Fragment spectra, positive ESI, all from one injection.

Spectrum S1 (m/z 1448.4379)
58.066:117[C3H8N+] 74.061:66[C3H8NO+] 100.077:124[C5H10NO+] 100.112:999[C6H14N+] 219.180:135 242.081:62 303.334:68 329.076:91 824.819:59 1106.909:51
Assignment: Ion C66H76Cl2N9O24+, likely [M+H]+ of C66H75Cl2N9O24; structure open. RT 2.3 min.
Structure candidates for C66H75Cl2N9O24 [M+H]+, most likely first: chloroorienticin B, CNC(CC(C)C)C(=O)NC1C(O)=NC(CC(N)=O)C(O)=NC2C(O)=NC3C(O)=NC(C(O)=NC(C(=O)O)c4cc(O)cc(O)c4-c4cc3ccc4O)C(OC3CC(C)(N)C(O)C(C)O3)c3ccc(c(Cl)c3)Oc3cc2cc(c3OC2OC(CO)C(O)C(O)C2O)Oc2ccc(cc2Cl)C1O (0.07) | CNC(CC(C)C)C(=O)NC1C(=O)NC(CC(N)=O)C(=O)NC2C(=O)NC3C(=O)NC(C(=O)NC(C(=O)O)c4cc(O)cc(O)c4-c4cc3ccc4O)C(O)c3ccc(c(Cl)c3)Oc3cc2cc(c3OC2OC(CO)C(O)C(O)C2OC2OC(C)C(C)(N)CC2O)Oc2ccc(cc2Cl)C1O (0.04) | not listed (0.89)

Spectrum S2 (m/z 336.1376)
70.066:321[C4H8N+] 87.027:74[C4H7S+] 91.055:49[C7H7+] 106.066:999[C7H8N+] 137.071:54[C7H9N2O+] 169.097:91[C8H13N2O2+] 186.058:103[C8H12NO2S+] 201.067:47 203.085:83[C8H15N2O2S+] 285.123:47[C16H17N2O3+ (loss of H5NS)]
Assignment: Ion C16H22N3O3S+, likely [M+H]+ of C16H21N3O3S; structure open. RT 3.4 min.

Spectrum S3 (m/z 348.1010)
68.050:149[C4H6N+] 91.055:56[C7H7+] 106.065:787[C7H8N+] 114.001:119[C4H4NOS+] 118.065:128[C8H8N+] 146.060:55[C9H8NO+] 158.027:999[C6H8NO2S+] 164.053:49[C9H10NS+] 174.055:517[C10H8NO2+] 192.048:94[C10H10NOS+]
Assignment: Ion C16H18N3O4S+, likely [M+H]+ of C16H17N3O4S; structure open. RT 2.5 min.

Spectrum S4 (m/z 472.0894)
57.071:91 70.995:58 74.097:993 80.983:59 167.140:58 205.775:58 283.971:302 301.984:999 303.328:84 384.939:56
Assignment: No annotation. RT 3.1 min.

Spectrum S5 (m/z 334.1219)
79.055:39 83.061:499[C4H7N2+] 95.024:58[C4H3N2O+] 106.065:999[C7H8N+] 113.035:141[C4H5N2O2+] 127.050:919[C5H7N2O2+] 171.091:60 201.066:102[C11H9N2O2+] 215.081:228[C12H11N2O2+] 229.064:265[C9H13N2O3S+]
Assignment: Formula C16H19N3O3S ([M+H]+), rings plus double bonds: 9. No structure assigned. RT 2.5 min.

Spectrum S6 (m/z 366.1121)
74.097:126[C4H12N+] 106.066:999[C7H8N+] 114.055:80[C5H8NO2+] 134.060:70[C8H8NO+] 151.087:68[C8H11N2O+] 158.028:44[C6H8NO2S+] 164.054:60[C9H10NS+] 209.075:67[C10H13N2OS+] 218.757:153 303.337:54
Assignment: Ion C16H20N3O5S+, likely [M+H]+ of C16H19N3O5S; structure open. RT 2.9 min.
Structure candidates for C16H19N3O5S [M+H]+, most likely first: CC1=C(C(=O)O)NC(C(NC(=O)C(N)c2ccccc2)C(=O)O)SC1 (0.24) | CC1CSC2C(NC(=O)C(N)c3ccccc3)C(=O)N2C1(O)C(=O)O (0.04) | not listed (0.72)

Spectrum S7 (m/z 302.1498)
70.066:27 79.055:33 82.066:36 106.066:999[C7H8N+] 109.076:118[C6H9N2+] 137.071:101[C7H9N2O+] 153.066:46[C7H9N2O2+] 167.082:24 169.097:68[C8H13N2O2+] 225.102:29
Assignment: Tentative composition C16H20N3O3+. RT 3.4 min.

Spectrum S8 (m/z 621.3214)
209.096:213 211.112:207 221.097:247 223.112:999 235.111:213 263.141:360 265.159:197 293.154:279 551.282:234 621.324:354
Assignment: Not annotated. RT 1.9 min.

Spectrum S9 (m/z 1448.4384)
58.066:108[C3H8N+] 74.060:56[C3H8NO+] 100.076:89[C5H10NO+] 100.113:999[C6H14N+] 185.128:36 215.071:37 240.065:45 242.081:104 303.098:34 329.078:52
Assignment: The ion is C66H76Cl2N9O24+. RT 0.7 min.

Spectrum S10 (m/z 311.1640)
83.050:200[C5H7O+] 195.117:182[C15H15+] 209.096:214[C15H13O+] 223.112:335[C16H15O+ (loss of C4H8O2)] 224.120:222[C16H16O+•] 225.128:182[C16H17O+ (loss of C4H6O2)] 251.143:256[C18H19O+ (loss of C2H4O2)] 265.159:244[C19H21O+ (loss of CH2O2)] 293.154:376[C20H21O2+ (loss of H2O)] 311.164:999[precursor]
Assignment: The ion is C20H23O3+. RT 2.0 min.

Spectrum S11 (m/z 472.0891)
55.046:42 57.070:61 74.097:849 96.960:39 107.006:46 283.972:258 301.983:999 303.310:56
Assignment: Not annotated. RT 3.6 min.

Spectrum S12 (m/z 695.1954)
68.050:55[C4H6N+] 91.055:30 106.066:500[C7H8N+] 114.001:67[C4H4NOS+] 118.065:52[C8H8N+] 146.060:26 158.027:999[C6H8NO2S+] 164.053:35 174.055:582[C10H8NO2+] 192.048:108[C10H10NOS+]
Assignment: The ion is C32H35N6O8S2+. RT 2.5 min.

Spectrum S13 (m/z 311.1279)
95.050:180[C6H7O+] 111.044:992[C6H7O2+] 131.086:420[C10H11+] 159.080:287[C11H11O+] 173.097:307[C12H13O+] 201.091:641[C13H13O2+] 209.133:169[C16H17+] 219.201:262 265.124:242 311.128:999[precursor]
Assignment: The ion is C19H19O4+. RT 3.7 min.

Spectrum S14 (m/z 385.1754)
180.080:161[C13H10N+] 182.096:321[C13H12N+] 198.078:142 210.091:321[C14H12NO+] 252.102:999[C16H14NO2+] 270.112:651[C16H16NO3+] 308.152:404[C19H20N2O2+•] 325.154:163 367.165:746[C21H23N2O4+ (loss of H2O)] 385.176:800[precursor]
Assignment: Ion C21H25N2O5+, likely [M+H]+ of C21H24N2O5; structure open. RT 3.4 min.

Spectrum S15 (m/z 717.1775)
123.983:109[C3H3NNaOS+] 136.036:66[C5H7NNaO2+] 180.009:236 196.038:104[C10H7NNaO2+] 219.743:47 231.056:80 240.010:111[C11H7NNaO2S+] 283.088:44 326.093:49 370.083:999
Assignment: Tentative composition C32H34N6NaO8S2+. RT 2.5 min.

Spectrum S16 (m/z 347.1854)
69.034:180[C4H5O+] 83.050:999[C5H7O+] 185.096:283[C13H13O+] 195.117:203[C15H15+] 201.128:260[C14H17O+] 213.127:235[C15H17O+] 223.112:392 241.122:542[C16H17O2+] 311.165:345[C20H23O3+ (loss of 2 H2O)] 347.185:408[precursor]
Assignment: The ion is C20H27O5+. RT 1.9 min.

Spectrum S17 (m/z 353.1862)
93.070:133[C7H9+] 146.060:104[C9H8NO+] 160.076:237[C10H10NO+] 168.081:130[C12H10N+] 171.092:348[C11H11N2+] 186.091:123[C12H12NO+] 189.102:113[C11H13N2O+] 321.160:999[C20H21N2O2+ (loss of CH4O)] 335.175:99[C21H23N2O2+ (loss of H2O)] 353.186:565[precursor]
Assignment: Ion C21H25N2O3+, likely [M+H]+ of C21H24N2O3; structure open. RT 2.9 min.
Structure candidates for C21H24N2O3 [M+H]+, most likely first: CCC1=CC2CN3CCC4(O)C(=Nc5ccccc54)C(C(=O)OC)(C2)C13 (0.11) | CCC1=CC2CN3CCc4c([nH]c5ccc(O)cc45)C(C(=O)OC)(C2)C13 (0.05) | 1,2-didehydro-3-hydroxy-2,3-dihydrotabersonine, CCC12C=CCN3CCC4(C(=Nc5ccccc54)C(O)(C(=O)OC)C1)C32 (0.03) | not listed (0.81)

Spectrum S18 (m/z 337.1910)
93.070:258[C7H9+] 133.065:30[C9H9O+] 144.081:999[C10H10N+] 165.091:125[C10H13O2+] 173.108:80[C11H13N2+] 214.017:27 217.065:101 292.985:26 303.327:34 337.192:97[precursor]
Assignment: [M+H]+, C21H24N2O2, c12c([nH]c3ccccc13)C1(C(=O)OC)CC3C=C(CC)C1N(CC2)C3, Catharanthine [level 2] Isomers are not excluded. RT 3.8 min.

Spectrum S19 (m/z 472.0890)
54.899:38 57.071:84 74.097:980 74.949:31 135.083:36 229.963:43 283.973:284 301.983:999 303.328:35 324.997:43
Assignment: No confident match or formula. RT 2.0 min.

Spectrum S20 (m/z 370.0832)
106.065:100[C7H8N+] 123.983:649[C3H3NNaOS+] 136.037:206[C5H7NNaO2+] 180.009:999 196.037:291[C10H7NNaO2+] 197.068:139[C10H10N2NaO+] 231.056:339 240.010:402[C11H7NNaO2S+] 283.088:145[C14H16N2NaOS+ (loss of C2HNO3)] 370.083:867[precursor]
Assignment: Ion C16H17N3NaO4S+, likely [M+Na]+ of C16H17N3O4S; structure open. Class: Lactams. RT 2.5 min.

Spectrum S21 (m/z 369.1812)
120.045:117[C7H6NO+] 158.060:166[C10H8NO+] 160.076:66[C10H10NO+] 186.091:34[C12H12NO+] 212.128:116[C11H18NO3+] 309.159:70[C19H21N2O2+ (loss of C2H4O2)] 337.155:38[C20H21N2O3+ (loss of CH4O)] 351.170:68[C21H23N2O3+ (loss of H2O)] 367.165:85 369.181:999[precursor]
Assignment: Ion C21H25N2O4+, likely [M+H]+ of C21H24N2O4; structure open. RT 3.3 min.
Structure candidates for C21H24N2O4 [M+H]+, most likely first: COC(=O)C1C(O)CCC2CN3Cc4c([nH]c5ccccc5c4=O)C3CC21 (0.35) | COC(=O)C1=COC(C)C2CN3CCC4(Nc5ccccc5C4=O)C3CC12 (0.04) | not listed (0.61)

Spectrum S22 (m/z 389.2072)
144.082:53[C10H10N+] 160.076:677[C10H10NO+] 162.092:53[C10H12NO+] 212.128:229[C11H18NO3+] 219.168:98 224.128:81[C12H18NO3+] 254.139:529[C13H20NO4+] 296.149:68[C15H22NO5+ (loss of C6H7N)] 371.196:999[C21H27N2O4+ (loss of H2O)] 389.206:547[precursor]
Assignment: Ion C21H29N2O5+, likely [M+H]+ of C21H28N2O5; structure open. RT 0.7 min.
Structure candidates for C21H28N2O5 [M+H]+, most likely first: COC(=O)C1C(O)CCC2CN3CC(O)C4(Nc5ccccc5C4O)C3CC21 (in silico) (0.13) | CCC1CN(CCC(=O)c2ccccc2N)C(=O)CC1C(=COC)C(=O)OC (0.05) | not listed (0.82)

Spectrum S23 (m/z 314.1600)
67.055:57[C5H7+] 93.070:183[C7H9+] 96.081:118[C6H10N+] 111.081:94[C7H11O+] 122.060:83[C7H8NO+] 124.076:132[C7H10NO+] 150.055:65[C8H8NO2+] 168.066:758[C8H10NO3+] 186.076:999[C8H12NO4+] 314.160:94[precursor]
Assignment: Ion C15H24NO6+, likely [M+H]+ of C15H23NO6; structure open. RT 3.0 min.
Structure candidates for C15H23NO6 [M+H]+, most likely first: CC1(O)C(CCO)C(=O)NC1(C(=O)O)C(O)C1C=CCCC1 (0.44) | not listed (0.56)

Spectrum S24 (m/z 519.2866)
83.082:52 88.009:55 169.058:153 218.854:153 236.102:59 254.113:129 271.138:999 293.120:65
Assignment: Unassigned. RT 0.7 min.

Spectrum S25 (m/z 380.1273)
70.066:104[C4H8N+] 106.065:999[C7H8N+] 114.055:81[C5H8NO2+] 134.060:65[C8H8NO+] 151.087:50[C8H11N2O+] 154.032:85[C7H8NOS+] 158.027:45[C6H8NO2S+] 178.086:78[C10H12NO2+] 186.059:65[C8H12NO2S+] 198.022:202[C8H8NO3S+]
Assignment: Ion C17H22N3O5S+, likely [M+H]+ of C17H21N3O5S; structure open. Class: Carboxylic acids and derivatives. RT 3.5 min.
Structure candidates for C17H21N3O5S [M+H]+, most likely first: COC(=O)C(NC(=O)C(N)c1ccccc1)C1NC(C(=O)O)=C(C)CS1 (in silico) (0.07) | COC1(NC(=O)C(N)c2ccccc2)C(=O)N2C(C(=O)O)C(C)(C)SC21 (0.06) | not listed (0.87)

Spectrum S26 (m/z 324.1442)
111.044:999[C6H7O2+] 125.060:108[C7H9O2+] 163.108:84 168.065:60[C8H10NO3+] 182.081:106[C9H12NO3+] 200.092:170[C9H14NO4+] 264.123:34 274.108:52[C15H16NO4+ (loss of CH6O2)] 306.136:83 324.143:98[precursor]
Assignment: Tentative composition C16H22NO6+. RT 3.5 min.

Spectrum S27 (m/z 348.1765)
83.061:231[C4H7N2+] 110.060:150[C6H8NO+] 134.060:168[C8H8NO+] 144.065:122[C6H10NO3+] 151.087:115[C8H11N2O+] 162.076:288[C6H12NO4+] 169.097:999[C8H13N2O2+] 187.108:773[C8H15N2O3+] 219.190:253 348.177:138[precursor]
Assignment: The ion is C14H26N3O7+. RT 0.8 min.

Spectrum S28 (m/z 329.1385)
179.085:258[C14H11+] 180.093:253[C14H12+•] 193.101:661[C15H13+] 221.133:999[C17H17+] 239.143:667[C17H19O+ (loss of C2H2O4)] 255.138:162[C17H19O2+ (loss of C2H2O3)] 265.122:261[C18H17O2+ (loss of CH2O2 + H2O)] 267.138:157[C18H19O2+ (loss of CH2O3)] 283.132:276[C18H19O3+ (loss of CH2O2)] 311.127:203[C19H19O4+ (loss of H2O)]
Assignment: The ion is C19H21O5+. Class: Prenol lipids. RT 3.8 min.

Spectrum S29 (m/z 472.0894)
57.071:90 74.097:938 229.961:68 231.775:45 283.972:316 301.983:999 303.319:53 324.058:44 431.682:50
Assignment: Unknown. RT 2.8 min.

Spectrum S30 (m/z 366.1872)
72.045:97[C3H6NO+] 115.039:193[C5H7O3+] 126.055:93[C6H8NO2+] 144.066:382[C6H10NO3+] 162.076:514[C6H12NO4+] 169.098:145[C8H13N2O2+] 186.077:106[C8H12NO4+] 187.108:999[C8H15N2O3+] 204.087:113[C8H14NO5+] 205.118:955[C8H17N2O4+]
Assignment: Ion C14H28N3O8+, likely [M+H]+ of C14H27N3O8; structure open. Class: Organooxygen compounds. RT 0.6 min.

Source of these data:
Acquired on: Q Exactive HF
Preparation in this study: Mixture of known natural product standards analysed on a Q Exactive HF with DDA MS/MS or all-ion fragmentation.
Run details: method: data dependent acquisition MS/MS (DDA), Q Exactive HF; run type: standard; material: mixture of known natural products
Data set: DDA MS/MS and AIF of a mixture of known Natural Products.
Keywords: DDA, AIF, Natural Products
Accession: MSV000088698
